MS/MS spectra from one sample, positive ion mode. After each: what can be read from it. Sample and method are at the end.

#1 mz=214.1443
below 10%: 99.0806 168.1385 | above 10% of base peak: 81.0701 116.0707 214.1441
Ion C11H20NO3+, likely [M+H]+ of C11H19NO3; structure open. Retention 2.9 min.
Assigned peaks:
- 81.0701 = C6H9+
- 116.0707 = C5H10NO2+ loss of C6H10O
- 168.1385 = C10H18NO+ loss of CH2O2
- 214.1441 = precursor
Possible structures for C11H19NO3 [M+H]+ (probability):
- 1-(4-methylpentanoyl)pyrrolidine-2-carboxylic acid, CC(C)CCC(=O)N1CCCC1C(=O)O (in silico): 10%
- 1-hexanoylpyrrolidine-2-carboxylic acid, CCCCCC(=O)N1CCCC1C(=O)O: 4%
- something else: 86%

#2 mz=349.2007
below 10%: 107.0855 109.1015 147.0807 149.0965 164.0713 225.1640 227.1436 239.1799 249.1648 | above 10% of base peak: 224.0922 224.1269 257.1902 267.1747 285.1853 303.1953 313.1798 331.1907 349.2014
Ion C20H29O5+, likely [M+H]+ of C20H28O5; structure open. Retention 2.9 min.
Assigned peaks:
- 107.0855 = C8H11+
- 109.1015 = C8H13+
- 147.0807 = C10H11O+
- 149.0965 = C10H13O+
- 225.1640 = C17H21+
- 227.1436 = C16H19O+
- 239.1799 = C18H23+
- 249.1648 = C19H21+
- 257.1902 = C18H25O+ loss of C2H4O4
- 267.1747 = C19H23O+ loss of CH6O4
- 285.1853 = C19H25O2+ loss of CH2O2 + H2O
- 303.1953 = C19H27O3+ loss of CH2O2
- 313.1798 = C20H25O3+ loss of 2 H2O
- 331.1907 = C20H27O4+ loss of H2O
- 349.2014 = precursor

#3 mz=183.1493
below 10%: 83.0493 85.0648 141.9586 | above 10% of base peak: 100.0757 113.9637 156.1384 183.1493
Ion C10H19N2O+, likely [M+H]+ of C10H18N2O; structure open. Retention 3.0 min.
Assigned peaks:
- 83.0493 = C5H7O+
- 85.0648 = C5H9O+ loss of C5H10N2
- 100.0757 = C5H10NO+ loss of C5H9N
- 156.1384 = C9H18NO+ loss of HCN
- 183.1493 = precursor

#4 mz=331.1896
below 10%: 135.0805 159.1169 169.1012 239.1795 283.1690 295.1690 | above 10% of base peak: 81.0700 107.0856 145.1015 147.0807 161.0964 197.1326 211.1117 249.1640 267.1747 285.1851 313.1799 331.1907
Ion formula C20H27O4+; adduct and structure open. Retention 2.9 min.
Assigned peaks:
- 81.0700 = C6H9+
- 107.0856 = C8H11+
- 135.0805 = C9H11O+
- 145.1015 = C11H13+
- 147.0807 = C10H11O+
- 159.1169 = C12H15+
- 161.0964 = C11H13O+
- 169.1012 = C13H13+
- 197.1326 = C15H17+
- 211.1117 = C15H15O+
- 239.1795 = C18H23+ loss of C2H4O4
- 249.1640 = C19H21+ loss of CH6O4
- 267.1747 = C19H23O+ loss of CH2O2 + H2O
- 283.1690 = C19H23O2+ loss of CH4O2
- 285.1851 = C19H25O2+ loss of CH2O2
- 295.1690 = C20H23O2+ loss of 2 H2O
- 313.1799 = C20H25O3+ loss of H2O
- 331.1907 = precursor

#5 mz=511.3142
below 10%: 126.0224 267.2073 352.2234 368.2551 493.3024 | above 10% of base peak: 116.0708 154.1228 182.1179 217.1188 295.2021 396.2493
Ion C25H43N4O7+, likely [M+H]+ of C25H42N4O7; structure open. Class: Polypeptides. Retention 2.9 min.
Assigned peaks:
- 116.0708 = C5H10NO2+
- 154.1228 = C9H16NO+
- 182.1179 = C10H16NO2+
- 217.1188 = C9H17N2O4+
- 267.2073 = C15H27N2O2+
- 295.2021 = C16H27N2O3+
- 396.2493 = C20H34N3O5+

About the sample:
Organism: Mus musculus
Instrument: Q Exactive
Material: feces
Title: IHCair BSH mouse fecal QE
Keywords: mouse, fecal, hypoxia, bile salt hydrolase, bile
